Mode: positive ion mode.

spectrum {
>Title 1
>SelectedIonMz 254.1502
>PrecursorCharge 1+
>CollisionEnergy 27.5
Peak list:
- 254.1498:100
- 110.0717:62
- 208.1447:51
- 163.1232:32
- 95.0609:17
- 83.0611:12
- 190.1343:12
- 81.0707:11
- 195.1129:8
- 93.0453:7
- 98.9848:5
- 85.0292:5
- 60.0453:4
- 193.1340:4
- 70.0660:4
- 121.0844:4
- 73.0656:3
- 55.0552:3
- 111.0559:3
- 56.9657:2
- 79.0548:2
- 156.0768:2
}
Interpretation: C12H20N3O3+; most likely C12H19N3O3 as [M+H]+. No structure assigned. Class: Carboxylic acids and derivatives.
Peak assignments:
- 254.1498 = precursor
- 208.1447 = C11H18N3O+ (loss of CH2O2)
- 195.1129 = C10H15N2O2+ (loss of C2H5NO)
- 193.1340 = C11H17N2O+ (loss of CH3NO2)
- 190.1343 = C11H16N3+ (loss of CH2O2 + H2O)
- 163.1232 = C10H15N2+ (loss of C2H5NO3)
- 156.0768 = C6H10N3O2+ (loss of C6H10O)
- 111.0559 = C5H7N2O+ (loss of C7H13NO2)
- 110.0717 = C5H8N3+ (loss of C7H12O3)
- 95.0609 = C5H7N2+ (loss of C7H13NO3)
- 93.0453 = C5H5N2+ (loss of C7H15NO3)
- 85.0292 = C4H5O2+ (loss of C8H15N3O)
- 83.0611 = C4H7N2+ (loss of C8H13NO3)
- 81.0707 = C6H9+ (loss of C6H11N3O3)
- 79.0548 = C6H7+ (loss of C6H13N3O3)
- 73.0656 = C4H9O+ (loss of C8H11N3O2)
- 70.0660 = C4H8N+ (loss of C8H12N2O3)
- 60.0453 = C2H6NO+ (loss of C10H14N2O2)
- 55.0552 = C4H7+ (loss of C8H13N3O3)

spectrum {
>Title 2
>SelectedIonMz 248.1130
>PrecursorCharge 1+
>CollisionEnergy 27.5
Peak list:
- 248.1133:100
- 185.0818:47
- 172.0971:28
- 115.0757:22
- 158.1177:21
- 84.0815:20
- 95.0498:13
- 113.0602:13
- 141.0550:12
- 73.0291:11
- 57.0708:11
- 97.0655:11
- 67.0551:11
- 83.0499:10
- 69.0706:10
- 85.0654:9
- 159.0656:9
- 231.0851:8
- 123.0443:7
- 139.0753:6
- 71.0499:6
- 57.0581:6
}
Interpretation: The ion is C10H18NO6+.
Peak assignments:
- 248.1133 = precursor
- 185.0818 = C9H13O4+ (loss of CH5NO2)
- 172.0971 = C8H14NO3+ (loss of C2H4O3)
- 159.0656 = C7H11O4+ (loss of C3H7NO2)
- 158.1177 = C8H16NO2+ (loss of C2H2O4)
- 141.0550 = C7H9O3+ (loss of C3H9NO3)
- 139.0753 = C8H11O2+ (loss of C2H7NO4)
- 123.0443 = C7H7O2+ (loss of C3H11NO4)
- 115.0757 = C6H11O2+ (loss of C4H7NO4)
- 113.0602 = C6H9O2+ (loss of C4H9NO4)
- 97.0655 = C6H9O+ (loss of C4H9NO5)
- 95.0498 = C6H7O+ (loss of C4H11NO5)
- 85.0654 = C5H9O+ (loss of C5H9NO5)
- 83.0499 = C5H7O+ (loss of C5H11NO5)
- 73.0291 = C3H5O2+ (loss of C7H13NO4)
- 71.0499 = C4H7O+ (loss of C6H11NO5)
- 69.0706 = C5H9+ (loss of C5H9NO6)
- 67.0551 = C5H7+ (loss of C5H11NO6)
- 57.0708 = C4H9+ (loss of C6H9NO6)

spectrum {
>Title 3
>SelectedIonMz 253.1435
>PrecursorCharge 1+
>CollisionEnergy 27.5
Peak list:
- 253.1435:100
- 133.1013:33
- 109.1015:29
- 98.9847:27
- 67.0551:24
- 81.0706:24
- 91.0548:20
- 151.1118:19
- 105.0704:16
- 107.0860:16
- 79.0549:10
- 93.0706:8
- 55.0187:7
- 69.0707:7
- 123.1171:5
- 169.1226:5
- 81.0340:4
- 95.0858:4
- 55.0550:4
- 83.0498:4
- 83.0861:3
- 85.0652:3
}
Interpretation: The ion is C14H21O4+.
Peak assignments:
- 253.1435 = precursor
- 169.1226 = C10H17O2+ (loss of C4H4O2)
- 151.1118 = C10H15O+ (loss of C4H6O3)
- 133.1013 = C10H13+ (loss of C4H8O4)
- 123.1171 = C9H15+ (loss of C5H6O4)
- 109.1015 = C8H13+ (loss of C6H8O4)
- 107.0860 = C8H11+ (loss of C6H10O4)
- 105.0704 = C8H9+ (loss of C6H12O4)
- 95.0858 = C7H11+ (loss of C7H10O4)
- 93.0706 = C7H9+ (loss of C7H12O4)
- 91.0548 = C7H7+ (loss of C7H14O4)
- 85.0652 = C5H9O+ (loss of C9H12O3)
- 83.0861 = C6H11+ (loss of C8H10O4)
- 83.0498 = C5H7O+ (loss of C9H14O3)
- 81.0706 = C6H9+ (loss of C8H12O4)
- 81.0340 = C5H5O+ (loss of C9H16O3)
- 79.0549 = C6H7+ (loss of C8H14O4)
- 69.0707 = C5H9+ (loss of C9H12O4)
- 67.0551 = C5H7+ (loss of C9H14O4)
- 55.0550 = C4H7+ (loss of C10H14O4)
- 55.0187 = C3H3O+ (loss of C11H18O3)

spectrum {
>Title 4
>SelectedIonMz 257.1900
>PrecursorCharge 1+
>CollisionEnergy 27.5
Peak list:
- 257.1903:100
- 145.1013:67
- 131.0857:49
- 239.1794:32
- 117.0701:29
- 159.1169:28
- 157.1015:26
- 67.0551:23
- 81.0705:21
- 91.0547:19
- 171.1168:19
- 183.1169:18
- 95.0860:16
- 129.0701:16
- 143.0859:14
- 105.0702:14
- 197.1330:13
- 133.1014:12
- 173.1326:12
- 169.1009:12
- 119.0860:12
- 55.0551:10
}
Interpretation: Level 3: related to the [M+H-H2O]+ ion of Androsterone, CC12CCC3C(CCC4CC(O)CCC43C)C1CCC2=O, with -CH4 (-16.0313 Da). That gives C18H25O+. The formula is firmer than the structure.
Peak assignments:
- 257.1903 = precursor
- 239.1794 = C18H23+ (loss of H2O)
- 197.1330 = C15H17+ (loss of C3H8O)
- 183.1169 = C14H15+ (loss of C4H10O)
- 173.1326 = C13H17+ (loss of C5H8O)
- 171.1168 = C13H15+ (loss of C5H10O)
- 169.1009 = C13H13+ (loss of C5H12O)
- 159.1169 = C12H15+ (loss of C6H10O)
- 157.1015 = C12H13+ (loss of C6H12O)
- 145.1013 = C11H13+ (loss of C7H12O)
- 143.0859 = C11H11+ (loss of C7H14O)
- 133.1014 = C10H13+ (loss of C8H12O)
- 131.0857 = C10H11+ (loss of C8H14O)
- 129.0701 = C10H9+ (loss of C8H16O)
- 119.0860 = C9H11+ (loss of C9H14O)
- 117.0701 = C9H9+ (loss of C9H16O)
- 105.0702 = C8H9+ (loss of C10H16O)
- 95.0860 = C7H11+ (loss of C11H14O)
- 91.0547 = C7H7+ (loss of C11H18O)
- 81.0705 = C6H9+ (loss of C12H16O)
- 67.0551 = C5H7+ (loss of C13H18O)
- 55.0551 = C4H7+

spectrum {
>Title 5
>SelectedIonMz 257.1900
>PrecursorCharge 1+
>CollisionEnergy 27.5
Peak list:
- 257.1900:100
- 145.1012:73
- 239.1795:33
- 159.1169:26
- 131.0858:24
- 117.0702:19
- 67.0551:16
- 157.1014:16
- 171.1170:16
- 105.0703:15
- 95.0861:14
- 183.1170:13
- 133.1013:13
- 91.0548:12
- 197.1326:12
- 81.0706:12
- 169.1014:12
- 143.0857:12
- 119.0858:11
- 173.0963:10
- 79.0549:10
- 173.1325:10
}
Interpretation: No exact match. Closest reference: Androsterone, CC12CCC3C(CCC4CC(O)CCC43C)C1CCC2=O ([M+H-H2O]+ 273.2213), shifted by -16.0313 (-CH4). That gives C18H25O+. Treat the relationship as a lead only.
Peak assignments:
- 257.1900 = precursor
- 239.1795 = C18H23+ (loss of H2O)
- 197.1326 = C15H17+ (loss of C3H8O)
- 183.1170 = C14H15+ (loss of C4H10O)
- 173.1325 = C13H17+ (loss of C5H8O)
- 171.1170 = C13H15+ (loss of C5H10O)
- 169.1014 = C13H13+ (loss of C5H12O)
- 159.1169 = C12H15+ (loss of C6H10O)
- 157.1014 = C12H13+ (loss of C6H12O)
- 145.1012 = C11H13+ (loss of C7H12O)
- 143.0857 = C11H11+ (loss of C7H14O)
- 133.1013 = C10H13+ (loss of C8H12O)
- 131.0858 = C10H11+ (loss of C8H14O)
- 119.0858 = C9H11+ (loss of C9H14O)
- 117.0702 = C9H9+ (loss of C9H16O)
- 105.0703 = C8H9+ (loss of C10H16O)
- 95.0861 = C7H11+ (loss of C11H14O)
- 91.0548 = C7H7+ (loss of C11H18O)
- 81.0706 = C6H9+ (loss of C12H16O)
- 79.0549 = C6H7+ (loss of C12H18O)
- 67.0551 = C5H7+ (loss of C13H18O)

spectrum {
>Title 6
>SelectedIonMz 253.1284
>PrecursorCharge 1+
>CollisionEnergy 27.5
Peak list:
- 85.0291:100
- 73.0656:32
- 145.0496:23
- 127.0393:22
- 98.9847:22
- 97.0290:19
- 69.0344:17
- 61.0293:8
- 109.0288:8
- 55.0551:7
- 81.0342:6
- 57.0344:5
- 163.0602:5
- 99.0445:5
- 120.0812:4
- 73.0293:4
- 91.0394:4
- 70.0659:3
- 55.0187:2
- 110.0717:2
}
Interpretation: C10H21O7+; most likely C10H20O7 as [M+H]+. No structure assigned.
Peak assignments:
- 163.0602 = C6H11O5+ (loss of C4H10O2)
- 127.0393 = C6H7O3+ (loss of C4H14O4)
- 109.0288 = C6H5O2+ (loss of C4H16O5)
- 99.0445 = C5H7O2+ (loss of C5H14O5)
- 97.0290 = C5H5O2+ (loss of C5H16O5)
- 85.0291 = C4H5O2+ (loss of C6H16O5)
- 81.0342 = C5H5O+ (loss of C5H16O6)
- 73.0656 = C4H9O+ (loss of C6H12O6)
- 69.0344 = C4H5O+ (loss of C6H16O6)
- 61.0293 = C2H5O2+ (loss of C8H16O5)
- 57.0344 = C3H5O+ (loss of C7H16O6)
- 55.0551 = C4H7+ (loss of C6H14O7)

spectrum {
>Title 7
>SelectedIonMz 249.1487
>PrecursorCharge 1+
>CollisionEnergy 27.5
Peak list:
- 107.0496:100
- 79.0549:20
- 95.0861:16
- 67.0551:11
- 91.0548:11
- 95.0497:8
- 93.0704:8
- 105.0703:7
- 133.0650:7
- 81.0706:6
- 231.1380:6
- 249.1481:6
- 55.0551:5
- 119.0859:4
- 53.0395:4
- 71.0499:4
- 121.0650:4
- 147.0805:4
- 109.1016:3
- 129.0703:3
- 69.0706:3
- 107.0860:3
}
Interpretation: The ion is C15H21O3+.
Peak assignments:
- 249.1481 = precursor
- 231.1380 = C15H19O2+ (loss of H2O)
- 133.0650 = C9H9O+ (loss of C6H12O2)
- 119.0859 = C9H11+ (loss of C6H10O3)
- 107.0496 = C7H7O+ (loss of C8H14O2)
- 105.0703 = C8H9+ (loss of C7H12O3)
- 95.0861 = C7H11+ (loss of C8H10O3)
- 95.0497 = C6H7O+ (loss of C9H14O2)
- 93.0704 = C7H9+ (loss of C8H12O3)
- 91.0548 = C7H7+ (loss of C8H14O3)
- 81.0706 = C6H9+ (loss of C9H12O3)
- 79.0549 = C6H7+ (loss of C9H14O3)
- 71.0499 = C4H7O+ (loss of C11H14O2)
- 67.0551 = C5H7+ (loss of C10H14O3)
- 55.0551 = C4H7+ (loss of C11H14O3)
- 53.0395 = C4H5+ (loss of C11H16O3)

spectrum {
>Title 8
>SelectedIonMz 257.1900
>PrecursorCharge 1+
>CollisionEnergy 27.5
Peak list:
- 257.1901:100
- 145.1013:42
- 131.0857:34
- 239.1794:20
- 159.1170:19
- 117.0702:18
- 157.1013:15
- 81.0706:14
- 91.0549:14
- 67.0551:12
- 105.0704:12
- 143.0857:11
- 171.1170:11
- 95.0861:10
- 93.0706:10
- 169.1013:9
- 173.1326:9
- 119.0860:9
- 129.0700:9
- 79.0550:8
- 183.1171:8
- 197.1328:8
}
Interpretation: The ion is C18H25O+.
Peak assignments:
- 257.1901 = precursor
- 239.1794 = C18H23+ (loss of H2O)
- 197.1328 = C15H17+ (loss of C3H8O)
- 183.1171 = C14H15+ (loss of C4H10O)
- 173.1326 = C13H17+ (loss of C5H8O)
- 171.1170 = C13H15+ (loss of C5H10O)
- 169.1013 = C13H13+ (loss of C5H12O)
- 159.1170 = C12H15+ (loss of C6H10O)
- 157.1013 = C12H13+ (loss of C6H12O)
- 145.1013 = C11H13+ (loss of C7H12O)
- 143.0857 = C11H11+ (loss of C7H14O)
- 131.0857 = C10H11+ (loss of C8H14O)
- 129.0700 = C10H9+ (loss of C8H16O)
- 119.0860 = C9H11+ (loss of C9H14O)
- 117.0702 = C9H9+ (loss of C9H16O)
- 105.0704 = C8H9+ (loss of C10H16O)
- 95.0861 = C7H11+ (loss of C11H14O)
- 93.0706 = C7H9+ (loss of C11H16O)
- 91.0549 = C7H7+ (loss of C11H18O)
- 81.0706 = C6H9+ (loss of C12H16O)
- 79.0550 = C6H7+ (loss of C12H18O)
- 67.0551 = C5H7+ (loss of C13H18O)

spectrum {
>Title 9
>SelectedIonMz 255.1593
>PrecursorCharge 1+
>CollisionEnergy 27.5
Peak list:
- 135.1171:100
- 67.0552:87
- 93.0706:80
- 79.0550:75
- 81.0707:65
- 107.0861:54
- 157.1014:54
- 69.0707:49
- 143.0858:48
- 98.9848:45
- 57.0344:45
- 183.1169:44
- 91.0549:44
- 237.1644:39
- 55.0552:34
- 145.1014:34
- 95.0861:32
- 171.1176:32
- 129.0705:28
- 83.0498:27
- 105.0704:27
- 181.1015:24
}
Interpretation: The ion is C14H23O4+.
Peak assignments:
- 183.1169 = C14H15+ (loss of H8O4)
- 171.1176 = C13H15+ (loss of CH8O4)
- 157.1014 = C12H13+ (loss of C2H10O4)
- 145.1014 = C11H13+ (loss of C3H10O4)
- 143.0858 = C11H11+ (loss of C3H12O4)
- 135.1171 = C10H15+ (loss of C4H8O4)
- 129.0705 = C10H9+ (loss of C4H14O4)
- 107.0861 = C8H11+ (loss of C6H12O4)
- 105.0704 = C8H9+ (loss of C6H14O4)
- 95.0861 = C7H11+ (loss of C7H12O4)
- 93.0706 = C7H9+ (loss of C7H14O4)
- 91.0549 = C7H7+ (loss of C7H16O4)
- 83.0498 = C5H7O+ (loss of C9H16O3)
- 81.0707 = C6H9+ (loss of C8H14O4)
- 79.0550 = C6H7+ (loss of C8H16O4)
- 69.0707 = C5H9+ (loss of C9H14O4)
- 67.0552 = C5H7+ (loss of C9H16O4)
- 57.0344 = C3H5O+ (loss of C11H18O3)
- 55.0552 = C4H7+

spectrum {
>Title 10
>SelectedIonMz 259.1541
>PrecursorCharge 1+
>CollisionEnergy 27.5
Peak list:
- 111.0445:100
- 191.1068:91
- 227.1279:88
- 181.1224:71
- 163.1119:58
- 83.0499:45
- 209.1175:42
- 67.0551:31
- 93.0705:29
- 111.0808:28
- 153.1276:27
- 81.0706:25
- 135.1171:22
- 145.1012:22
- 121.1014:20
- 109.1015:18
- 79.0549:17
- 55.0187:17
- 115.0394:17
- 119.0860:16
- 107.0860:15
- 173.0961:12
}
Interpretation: C13H23O5+; most likely C13H22O5 as [M+H]+. No structure assigned.
Peak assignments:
- 227.1279 = C12H19O4+ (loss of CH4O)
- 209.1175 = C12H17O3+ (loss of CH6O2)
- 191.1068 = C12H15O2+ (loss of CH8O3)
- 181.1224 = C11H17O2+ (loss of C2H6O3)
- 173.0961 = C12H13O+ (loss of CH10O4)
- 163.1119 = C11H15O+ (loss of C2H8O4)
- 153.1276 = C10H17O+ (loss of C3H6O4)
- 145.1012 = C11H13+ (loss of C2H10O5)
- 135.1171 = C10H15+ (loss of C3H8O5)
- 121.1014 = C9H13+ (loss of C4H10O5)
- 119.0860 = C9H11+ (loss of C4H12O5)
- 115.0394 = C5H7O3+ (loss of C8H16O2)
- 111.0808 = C7H11O+ (loss of C6H12O4)
- 111.0445 = C6H7O2+ (loss of C7H16O3)
- 109.1015 = C8H13+ (loss of C5H10O5)
- 107.0860 = C8H11+ (loss of C5H12O5)
- 93.0705 = C7H9+ (loss of C6H14O5)
- 83.0499 = C5H7O+ (loss of C8H16O4)
- 81.0706 = C6H9+ (loss of C7H14O5)
- 79.0549 = C6H7+ (loss of C7H16O5)
- 67.0551 = C5H7+ (loss of C8H16O5)
- 55.0187 = C3H3O+

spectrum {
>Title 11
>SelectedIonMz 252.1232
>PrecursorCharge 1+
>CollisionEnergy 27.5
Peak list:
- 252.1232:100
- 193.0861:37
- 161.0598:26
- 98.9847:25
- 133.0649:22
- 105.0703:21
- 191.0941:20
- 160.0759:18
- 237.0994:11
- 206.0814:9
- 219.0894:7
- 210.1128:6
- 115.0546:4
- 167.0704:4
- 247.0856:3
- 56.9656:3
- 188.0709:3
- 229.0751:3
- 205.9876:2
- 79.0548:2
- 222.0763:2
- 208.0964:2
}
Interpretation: The ion is C13H18NO4+.
Peak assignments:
- 252.1232 = precursor
- 237.0994 = C12H15NO4+•
- 222.0763 = C11H12NO4+ (loss of C2H6)
- 219.0894 = C12H13NO3+•
- 210.1128 = C11H16NO3+ (loss of C2H2O)
- 208.0964 = C11H14NO3+ (loss of C2H4O)
- 206.0814 = C11H12NO3+ (loss of C2H6O)
- 193.0861 = C11H13O3+ (loss of C2H5NO)
- 191.0941 = C11H13NO2+•
- 188.0709 = C11H10NO2+ (loss of C2H8O2)
- 167.0704 = C9H11O3+ (loss of C4H7NO)
- 161.0598 = C10H9O2+ (loss of C3H9NO2)
- 160.0759 = C10H10NO+ (loss of C3H8O3)
- 133.0649 = C9H9O+ (loss of C4H9NO3)
- 115.0546 = C9H7+ (loss of C4H11NO4)
- 105.0703 = C8H9+ (loss of C5H9NO4)
- 79.0548 = C6H7+ (loss of C7H11NO4)

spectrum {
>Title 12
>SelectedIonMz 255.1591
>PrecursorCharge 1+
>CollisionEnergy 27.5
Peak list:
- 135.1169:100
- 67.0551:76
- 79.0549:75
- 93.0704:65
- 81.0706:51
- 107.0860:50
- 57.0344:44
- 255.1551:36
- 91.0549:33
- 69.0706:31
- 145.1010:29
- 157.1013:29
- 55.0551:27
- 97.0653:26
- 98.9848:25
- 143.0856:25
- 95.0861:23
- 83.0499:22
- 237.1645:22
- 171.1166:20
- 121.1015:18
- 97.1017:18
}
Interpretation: The ion is C14H23O4+.
Peak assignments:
- 171.1166 = C13H15+ (loss of CH8O4)
- 157.1013 = C12H13+ (loss of C2H10O4)
- 145.1010 = C11H13+ (loss of C3H10O4)
- 143.0856 = C11H11+ (loss of C3H12O4)
- 135.1169 = C10H15+ (loss of C4H8O4)
- 121.1015 = C9H13+ (loss of C5H10O4)
- 107.0860 = C8H11+ (loss of C6H12O4)
- 97.1017 = C7H13+ (loss of C7H10O4)
- 97.0653 = C6H9O+ (loss of C8H14O3)
- 95.0861 = C7H11+ (loss of C7H12O4)
- 93.0704 = C7H9+ (loss of C7H14O4)
- 91.0549 = C7H7+ (loss of C7H16O4)
- 83.0499 = C5H7O+ (loss of C9H16O3)
- 81.0706 = C6H9+ (loss of C8H14O4)
- 79.0549 = C6H7+ (loss of C8H16O4)
- 69.0706 = C5H9+ (loss of C9H14O4)
- 67.0551 = C5H7+ (loss of C9H16O4)
- 57.0344 = C3H5O+ (loss of C11H18O3)
- 55.0551 = C4H7+

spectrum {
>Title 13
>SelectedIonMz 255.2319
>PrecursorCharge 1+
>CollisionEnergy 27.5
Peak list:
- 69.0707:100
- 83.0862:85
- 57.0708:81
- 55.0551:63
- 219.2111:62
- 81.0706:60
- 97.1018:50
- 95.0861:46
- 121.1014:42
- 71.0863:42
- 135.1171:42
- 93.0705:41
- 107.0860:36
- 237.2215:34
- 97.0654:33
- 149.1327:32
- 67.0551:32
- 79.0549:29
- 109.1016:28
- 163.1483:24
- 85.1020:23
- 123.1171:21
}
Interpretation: The ion is C16H31O2+.
Peak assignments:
- 237.2215 = C16H29O+ (loss of H2O)
- 219.2111 = C16H27+ (loss of 2 H2O)
- 135.1171 = C10H15+ (loss of C6H16O2)
- 123.1171 = C9H15+ (loss of C7H16O2)
- 121.1014 = C9H13+ (loss of C7H18O2)
- 109.1016 = C8H13+ (loss of C8H18O2)
- 107.0860 = C8H11+ (loss of C8H20O2)
- 97.1018 = C7H13+ (loss of C9H18O2)
- 97.0654 = C6H9O+ (loss of C10H22O)
- 95.0861 = C7H11+ (loss of C9H20O2)
- 93.0705 = C7H9+ (loss of C9H22O2)
- 85.1020 = C6H13+ (loss of C10H18O2)
- 83.0862 = C6H11+ (loss of C10H20O2)
- 81.0706 = C6H9+ (loss of C10H22O2)
- 79.0549 = C6H7+ (loss of C10H24O2)
- 71.0863 = C5H11+ (loss of C11H20O2)
- 69.0707 = C5H9+ (loss of C11H22O2)
- 67.0551 = C5H7+ (loss of C11H24O2)
- 57.0708 = C4H9+ (loss of C12H22O2)
- 55.0551 = C4H7+

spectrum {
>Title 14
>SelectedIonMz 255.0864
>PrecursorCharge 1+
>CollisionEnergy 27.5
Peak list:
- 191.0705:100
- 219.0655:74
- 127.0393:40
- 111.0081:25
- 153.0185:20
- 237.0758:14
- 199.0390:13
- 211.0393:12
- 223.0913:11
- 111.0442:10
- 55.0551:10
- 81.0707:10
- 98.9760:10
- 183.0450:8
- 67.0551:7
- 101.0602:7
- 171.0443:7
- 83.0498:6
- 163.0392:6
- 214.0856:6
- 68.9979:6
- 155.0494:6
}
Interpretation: C12H15O6+; most likely C12H14O6 as [M+H]+. No structure assigned.
Peak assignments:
- 237.0758 = C12H13O5+ (loss of H2O)
- 219.0655 = C12H11O4+ (loss of 2 H2O)
- 191.0705 = C11H11O3+ (loss of CH2O2 + H2O)
- 183.0450 = C12H7O2+ (loss of H8O4)
- 171.0443 = C11H7O2+ (loss of CH8O4)
- 163.0392 = C9H7O3+ (loss of C3H8O3)
- 155.0494 = C11H7O+ (loss of CH8O5)
- 153.0185 = C7H5O4+ (loss of C5H10O2)
- 127.0393 = C6H7O3+ (loss of C6H8O3)
- 111.0442 = C6H7O2+ (loss of C6H8O4)
- 111.0081 = C5H3O3+ (loss of C7H12O3)
- 101.0602 = C5H9O2+ (loss of C7H6O4)
- 83.0498 = C5H7O+ (loss of C7H8O5)
- 81.0707 = C6H9+ (loss of C6H6O6)
- 68.9979 = C3HO2+ (loss of C9H14O4)
- 67.0551 = C5H7+ (loss of C7H8O6)
- 55.0551 = C4H7+
Ranked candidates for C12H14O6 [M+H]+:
- O=C(O)CCCCC(=O)c1c(O)cc(O)cc1O (in silico) (22%)
- something else (78%)

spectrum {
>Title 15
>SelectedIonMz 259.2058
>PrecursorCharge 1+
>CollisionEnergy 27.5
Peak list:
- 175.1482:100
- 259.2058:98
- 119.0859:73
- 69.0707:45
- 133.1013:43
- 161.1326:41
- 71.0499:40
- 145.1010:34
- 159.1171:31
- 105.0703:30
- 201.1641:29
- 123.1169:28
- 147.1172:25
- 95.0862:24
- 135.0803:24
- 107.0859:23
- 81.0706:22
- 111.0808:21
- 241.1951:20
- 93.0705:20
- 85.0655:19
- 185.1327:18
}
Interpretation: The ion is C18H27O+.
Peak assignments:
- 259.2058 = precursor
- 241.1951 = C18H25+ (loss of H2O)
- 201.1641 = C15H21+ (loss of C3H6O)
- 185.1327 = C14H17+ (loss of C4H10O)
- 175.1482 = C13H19+ (loss of C5H8O)
- 161.1326 = C12H17+ (loss of C6H10O)
- 159.1171 = C12H15+ (loss of C6H12O)
- 147.1172 = C11H15+ (loss of C7H12O)
- 145.1010 = C11H13+ (loss of C7H14O)
- 135.0803 = C9H11O+ (loss of C9H16)
- 133.1013 = C10H13+ (loss of C8H14O)
- 123.1169 = C9H15+ (loss of C9H12O)
- 119.0859 = C9H11+ (loss of C9H16O)
- 111.0808 = C7H11O+ (loss of C11H16)
- 107.0859 = C8H11+ (loss of C10H16O)
- 105.0703 = C8H9+ (loss of C10H18O)
- 95.0862 = C7H11+ (loss of C11H16O)
- 93.0705 = C7H9+ (loss of C11H18O)
- 85.0655 = C5H9O+ (loss of C13H18)
- 81.0706 = C6H9+ (loss of C12H18O)
- 71.0499 = C4H7O+ (loss of C14H20)
- 69.0707 = C5H9+ (loss of C13H18O)

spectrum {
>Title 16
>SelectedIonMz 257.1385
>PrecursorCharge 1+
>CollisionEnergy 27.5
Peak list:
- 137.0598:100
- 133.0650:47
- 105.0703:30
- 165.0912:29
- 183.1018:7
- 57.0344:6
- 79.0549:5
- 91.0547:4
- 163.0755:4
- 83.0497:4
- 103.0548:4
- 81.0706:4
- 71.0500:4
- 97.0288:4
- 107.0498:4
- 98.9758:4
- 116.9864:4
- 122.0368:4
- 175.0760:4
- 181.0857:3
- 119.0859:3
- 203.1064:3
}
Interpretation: C13H21O5+; most likely C13H20O5 as [M+H]+. No structure assigned.
Peak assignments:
- 183.1018 = C10H15O3+ (loss of C3H6O2)
- 165.0912 = C10H13O2+ (loss of C3H8O3)
- 163.0755 = C10H11O2+ (loss of C3H10O3)
- 137.0598 = C8H9O2+ (loss of C5H12O3)
- 133.0650 = C9H9O+ (loss of C4H12O4)
- 105.0703 = C8H9+ (loss of C5H12O5)
- 91.0547 = C7H7+ (loss of C6H14O5)
- 83.0497 = C5H7O+ (loss of C8H14O4)
- 79.0549 = C6H7+ (loss of C7H14O5)
- 57.0344 = C3H5O+
Ranked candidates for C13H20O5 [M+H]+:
- 2-[4-(3-Hydroxypropyl)-2-methoxyphenoxy]-1,3-propanediol, COc1cc(CCCO)ccc1OC(CO)CO (50%)
- something else (50%)

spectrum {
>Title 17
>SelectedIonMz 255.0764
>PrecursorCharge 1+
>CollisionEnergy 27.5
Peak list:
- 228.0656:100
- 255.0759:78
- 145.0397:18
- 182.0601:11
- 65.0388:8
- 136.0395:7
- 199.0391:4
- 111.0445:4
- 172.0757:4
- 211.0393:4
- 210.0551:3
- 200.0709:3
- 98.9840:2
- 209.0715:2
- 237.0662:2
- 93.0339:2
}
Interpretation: The ion is C14H11N2O3+.
Peak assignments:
- 255.0759 = precursor
- 228.0656 = C13H10NO3+ (loss of HCN)
- 199.0391 = C12H7O3+ (loss of C2H4N2)
- 182.0601 = C12H8NO+ (loss of C2H3NO2)
- 145.0397 = C8H5N2O+ (loss of C6H6O2)
- 136.0395 = C7H6NO2+ (loss of C7H5NO)
- 65.0388 = C5H5+ (loss of C9H6N2O3)

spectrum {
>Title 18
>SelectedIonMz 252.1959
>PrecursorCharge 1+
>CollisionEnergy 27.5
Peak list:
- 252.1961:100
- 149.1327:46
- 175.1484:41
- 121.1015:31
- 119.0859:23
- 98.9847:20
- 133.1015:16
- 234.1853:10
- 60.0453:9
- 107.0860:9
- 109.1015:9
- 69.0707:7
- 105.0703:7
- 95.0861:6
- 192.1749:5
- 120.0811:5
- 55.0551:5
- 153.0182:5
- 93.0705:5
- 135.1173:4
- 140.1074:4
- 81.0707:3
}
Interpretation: The ion is C15H26NO2+.
Peak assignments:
- 252.1961 = precursor
- 234.1853 = C15H24NO+ (loss of H2O)
- 192.1749 = C13H22N+ (loss of C2H4O2)
- 175.1484 = C13H19+ (loss of C2H7NO2)
- 149.1327 = C11H17+ (loss of C4H9NO2)
- 140.1074 = C8H14NO+ (loss of C7H12O)
- 135.1173 = C10H15+ (loss of C5H11NO2)
- 133.1015 = C10H13+ (loss of C5H13NO2)
- 121.1015 = C9H13+ (loss of C6H13NO2)
- 120.0811 = C8H10N+ (loss of C7H16O2)
- 119.0859 = C9H11+ (loss of C6H15NO2)
- 109.1015 = C8H13+ (loss of C7H13NO2)
- 107.0860 = C8H11+ (loss of C7H15NO2)
- 105.0703 = C8H9+ (loss of C7H17NO2)
- 95.0861 = C7H11+ (loss of C8H15NO2)
- 93.0705 = C7H9+ (loss of C8H17NO2)
- 81.0707 = C6H9+ (loss of C9H17NO2)
- 69.0707 = C5H9+ (loss of C10H17NO2)
- 60.0453 = C2H6NO+ (loss of C13H20O)
- 55.0551 = C4H7+ (loss of C11H19NO2)

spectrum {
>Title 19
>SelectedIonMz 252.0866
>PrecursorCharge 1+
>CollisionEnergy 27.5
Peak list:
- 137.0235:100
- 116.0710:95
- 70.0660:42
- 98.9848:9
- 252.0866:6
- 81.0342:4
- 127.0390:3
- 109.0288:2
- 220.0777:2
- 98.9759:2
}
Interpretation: C12H14NO5+; most likely C12H13NO5 as [M+H]+. No structure assigned.
Peak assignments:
- 252.0866 = precursor
- 137.0235 = C7H5O3+ (loss of C5H9NO2)
- 116.0710 = C5H10NO2+ (loss of C7H4O3)
- 70.0660 = C4H8N+ (loss of C8H6O5)
Ranked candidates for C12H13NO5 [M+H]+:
- 1-(2,4-dihydroxybenzoyl)pyrrolidine-2-carboxylic acid, O=C(O)C1CCCN1C(=O)c1ccc(O)cc1O (12%)
- something else (88%)

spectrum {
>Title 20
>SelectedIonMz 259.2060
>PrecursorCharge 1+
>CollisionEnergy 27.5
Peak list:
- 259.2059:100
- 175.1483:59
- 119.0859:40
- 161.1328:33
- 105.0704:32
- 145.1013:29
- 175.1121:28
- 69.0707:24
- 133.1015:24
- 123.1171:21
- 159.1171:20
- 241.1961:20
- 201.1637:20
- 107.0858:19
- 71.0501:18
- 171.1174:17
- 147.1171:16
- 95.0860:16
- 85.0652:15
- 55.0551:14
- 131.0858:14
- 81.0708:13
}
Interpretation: The ion is C18H27O+.
Peak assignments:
- 259.2059 = precursor
- 241.1961 = C18H25+ (loss of H2O)
- 201.1637 = C15H21+ (loss of C3H6O)
- 175.1483 = C13H19+ (loss of C5H8O)
- 175.1121 = C12H15O+ (loss of C6H12)
- 171.1174 = C13H15+ (loss of C5H12O)
- 161.1328 = C12H17+ (loss of C6H10O)
- 159.1171 = C12H15+ (loss of C6H12O)
- 147.1171 = C11H15+ (loss of C7H12O)
- 145.1013 = C11H13+ (loss of C7H14O)
- 133.1015 = C10H13+ (loss of C8H14O)
- 131.0858 = C10H11+ (loss of C8H16O)
- 123.1171 = C9H15+ (loss of C9H12O)
- 119.0859 = C9H11+ (loss of C9H16O)
- 107.0858 = C8H11+ (loss of C10H16O)
- 105.0704 = C8H9+ (loss of C10H18O)
- 95.0860 = C7H11+ (loss of C11H16O)
- 85.0652 = C5H9O+ (loss of C13H18)
- 81.0708 = C6H9+ (loss of C12H18O)
- 71.0501 = C4H7O+ (loss of C14H20)
- 69.0707 = C5H9+ (loss of C13H18O)
- 55.0551 = C4H7+

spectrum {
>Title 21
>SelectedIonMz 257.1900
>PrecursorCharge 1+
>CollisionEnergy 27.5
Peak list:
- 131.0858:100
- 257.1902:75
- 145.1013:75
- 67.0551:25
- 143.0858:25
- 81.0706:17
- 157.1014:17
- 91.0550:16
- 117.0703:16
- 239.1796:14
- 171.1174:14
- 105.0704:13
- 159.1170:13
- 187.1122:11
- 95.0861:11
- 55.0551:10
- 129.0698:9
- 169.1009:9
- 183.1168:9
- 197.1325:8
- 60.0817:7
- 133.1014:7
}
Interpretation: The ion is C18H25O+.
Peak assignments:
- 257.1902 = precursor
- 239.1796 = C18H23+ (loss of H2O)
- 197.1325 = C15H17+ (loss of C3H8O)
- 187.1122 = C13H15O+ (loss of C5H10)
- 183.1168 = C14H15+ (loss of C4H10O)
- 171.1174 = C13H15+ (loss of C5H10O)
- 169.1009 = C13H13+ (loss of C5H12O)
- 159.1170 = C12H15+ (loss of C6H10O)
- 157.1014 = C12H13+ (loss of C6H12O)
- 145.1013 = C11H13+ (loss of C7H12O)
- 143.0858 = C11H11+ (loss of C7H14O)
- 133.1014 = C10H13+ (loss of C8H12O)
- 131.0858 = C10H11+ (loss of C8H14O)
- 129.0698 = C10H9+ (loss of C8H16O)
- 117.0703 = C9H9+ (loss of C9H16O)
- 105.0704 = C8H9+ (loss of C10H16O)
- 95.0861 = C7H11+ (loss of C11H14O)
- 91.0550 = C7H7+ (loss of C11H18O)
- 81.0706 = C6H9+ (loss of C12H16O)
- 67.0551 = C5H7+ (loss of C13H18O)
- 55.0551 = C4H7+

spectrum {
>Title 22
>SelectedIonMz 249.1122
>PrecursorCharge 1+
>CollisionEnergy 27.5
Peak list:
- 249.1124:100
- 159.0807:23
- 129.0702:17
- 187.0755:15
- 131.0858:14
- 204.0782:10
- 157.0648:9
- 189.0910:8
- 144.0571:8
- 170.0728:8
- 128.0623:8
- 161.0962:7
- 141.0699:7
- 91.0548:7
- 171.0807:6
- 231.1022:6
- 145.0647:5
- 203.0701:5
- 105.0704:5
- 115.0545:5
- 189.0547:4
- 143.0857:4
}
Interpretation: The ion is C14H17O4+.
Peak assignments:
- 249.1124 = precursor
- 231.1022 = C14H15O3+ (loss of H2O)
- 204.0782 = C12H12O3+•
- 203.0701 = C12H11O3+ (loss of C2H6O)
- 189.0910 = C12H13O2+ (loss of C2H4O2)
- 189.0547 = C11H9O3+ (loss of C3H8O)
- 187.0755 = C12H11O2+ (loss of C2H6O2)
- 171.0807 = C12H11O+ (loss of C2H6O3)
- 170.0728 = C12H10O+•
- 161.0962 = C11H13O+ (loss of C3H4O3)
- 159.0807 = C11H11O+ (loss of C3H6O3)
- 157.0648 = C11H9O+ (loss of C3H8O3)
- 145.0647 = C10H9O+ (loss of C4H8O3)
- 144.0571 = C10H8O+•
- 143.0857 = C11H11+ (loss of C3H6O4)
- 141.0699 = C11H9+ (loss of C3H8O4)
- 131.0858 = C10H11+ (loss of C4H6O4)
- 129.0702 = C10H9+ (loss of C4H8O4)
- 128.0623 = C10H8+•
- 115.0545 = C9H7+ (loss of C5H10O4)
- 105.0704 = C8H9+ (loss of C6H8O4)
- 91.0548 = C7H7+ (loss of C7H10O4)

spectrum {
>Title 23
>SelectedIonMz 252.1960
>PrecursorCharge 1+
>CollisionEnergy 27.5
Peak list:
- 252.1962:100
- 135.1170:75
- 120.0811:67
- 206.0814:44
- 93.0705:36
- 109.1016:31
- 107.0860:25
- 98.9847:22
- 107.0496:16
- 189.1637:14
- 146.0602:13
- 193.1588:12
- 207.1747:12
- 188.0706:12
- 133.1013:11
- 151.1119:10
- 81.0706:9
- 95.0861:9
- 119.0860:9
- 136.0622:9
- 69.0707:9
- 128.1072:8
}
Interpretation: The ion is C15H26NO2+.
Peak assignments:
- 252.1962 = precursor
- 207.1747 = C14H23O+ (loss of CH3NO)
- 193.1588 = C13H21O+ (loss of C2H5NO)
- 189.1637 = C14H21+ (loss of CH5NO2)
- 151.1119 = C10H15O+ (loss of C5H11NO)
- 135.1170 = C10H15+ (loss of C5H11NO2)
- 133.1013 = C10H13+ (loss of C5H13NO2)
- 128.1072 = C7H14NO+ (loss of C8H12O)
- 120.0811 = C8H10N+ (loss of C7H16O2)
- 119.0860 = C9H11+ (loss of C6H15NO2)
- 109.1016 = C8H13+ (loss of C7H13NO2)
- 107.0860 = C8H11+ (loss of C7H15NO2)
- 107.0496 = C7H7O+ (loss of C8H19NO)
- 95.0861 = C7H11+ (loss of C8H15NO2)
- 93.0705 = C7H9+ (loss of C8H17NO2)
- 81.0706 = C6H9+ (loss of C9H17NO2)
- 69.0707 = C5H9+ (loss of C10H17NO2)

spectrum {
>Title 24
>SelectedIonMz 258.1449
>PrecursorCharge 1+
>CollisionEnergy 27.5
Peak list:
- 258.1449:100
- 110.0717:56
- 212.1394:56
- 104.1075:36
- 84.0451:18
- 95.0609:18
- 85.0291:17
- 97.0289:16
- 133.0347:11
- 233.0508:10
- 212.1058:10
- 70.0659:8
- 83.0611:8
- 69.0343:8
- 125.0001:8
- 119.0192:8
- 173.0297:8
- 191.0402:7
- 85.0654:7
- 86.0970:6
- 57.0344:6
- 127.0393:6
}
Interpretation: The ion is C11H20N3O4+. Class: Carboxylic acids and derivatives.
Peak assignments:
- 258.1449 = precursor
- 212.1394 = C10H18N3O2+ (loss of CH2O2)
- 127.0393 = C6H7O3+ (loss of C5H13N3O)
- 110.0717 = C5H8N3+ (loss of C6H12O4)
- 104.1075 = C5H14NO+ (loss of C6H6N2O3)
- 97.0289 = C5H5O2+ (loss of C6H15N3O2)
- 95.0609 = C5H7N2+ (loss of C6H13NO4)
- 86.0970 = C5H12N+ (loss of C6H8N2O4)
- 85.0654 = C5H9O+ (loss of C6H11N3O3)
- 85.0291 = C4H5O2+ (loss of C7H15N3O2)
- 84.0451 = C4H6NO+ (loss of C7H14N2O3)
- 83.0611 = C4H7N2+ (loss of C7H13NO4)
- 70.0659 = C4H8N+ (loss of C7H12N2O4)
- 69.0343 = C4H5O+ (loss of C7H15N3O3)
- 57.0344 = C3H5O+

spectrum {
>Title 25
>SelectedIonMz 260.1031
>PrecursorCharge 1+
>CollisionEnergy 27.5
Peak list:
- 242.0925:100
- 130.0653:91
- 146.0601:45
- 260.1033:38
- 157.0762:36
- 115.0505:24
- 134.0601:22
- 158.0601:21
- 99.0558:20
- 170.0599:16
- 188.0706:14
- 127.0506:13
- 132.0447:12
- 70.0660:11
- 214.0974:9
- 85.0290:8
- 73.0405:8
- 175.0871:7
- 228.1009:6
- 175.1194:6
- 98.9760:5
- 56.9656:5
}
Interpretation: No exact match. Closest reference: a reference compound, CC(C)CC1NC(=O)C2CC3(O)c4ccccc4NC3N2C1=O ([M+H]+ 316.1656), shifted by -56.0626 (-C4H8). So [M+H]+ of C13H13N3O3. The link is tentative.
Peak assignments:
- 260.1033 = precursor
- 242.0925 = C13H12N3O2+ (loss of H2O)
- 214.0974 = C12H12N3O+ (loss of CH2O2)
- 175.0871 = C10H11N2O+ (loss of C3H3NO2)
- 158.0601 = C10H8NO+ (loss of C3H6N2O2)
- 157.0762 = C10H9N2+ (loss of C3H5NO3)
- 146.0601 = C9H8NO+ (loss of C4H6N2O2)
- 134.0601 = C8H8NO+ (loss of C5H6N2O2)
- 132.0447 = C8H6NO+ (loss of C5H8N2O2)
- 130.0653 = C9H8N+ (loss of C4H6N2O3)
- 127.0506 = C5H7N2O2+ (loss of C8H7NO)
- 115.0505 = C4H7N2O2+ (loss of C9H7NO)
- 99.0558 = C4H7N2O+ (loss of C9H7NO2)
- 73.0405 = C2H5N2O+ (loss of C11H9NO2)

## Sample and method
Organism listed for the study: Macadamia ternifolia
Instrument: Q Exactive
Project: Reference metabolome of Macadamia ternifolia, several tissues, redundant spectra removed
